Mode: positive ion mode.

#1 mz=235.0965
**medium** 111.053 119.085 [C9H11+] 147.079 [C10H11O+] 161.059 [C10H9O2+] 161.096 [C11H13O+] 161.132 165.091 [C10H13O2+] 175.075 [C11H11O2+] 175.111 179.106 [C11H15O2+] 189.054 [C11H9O3+] 189.090 [C12H13O2+] 189.128 193.085 [C11H13O3+] 193.122 207.065 [C11H11O4+] 207.101 [C12H15O3+] 217.049 217.086 [C13H13O3+] 217.121
**tall** 151.038 [C8H7O3+] 235.097 [C13H15O4+ (precursor)]
Annotation: Composition C13H15O4+; not identified further. RT 0.4 min.

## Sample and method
Source given for the study: environmental samples
MS platform: LTQ Orbitrap Elite
Study design: Coastal water and aerosol samples were collected near a sewage-polluted river mouth and at a reference site to test whether coastal water pollution transfers to air in sea spray aerosol. Non-targeted LC-MS/MS was used to find chemical links between polluted water and aerosol.
Sample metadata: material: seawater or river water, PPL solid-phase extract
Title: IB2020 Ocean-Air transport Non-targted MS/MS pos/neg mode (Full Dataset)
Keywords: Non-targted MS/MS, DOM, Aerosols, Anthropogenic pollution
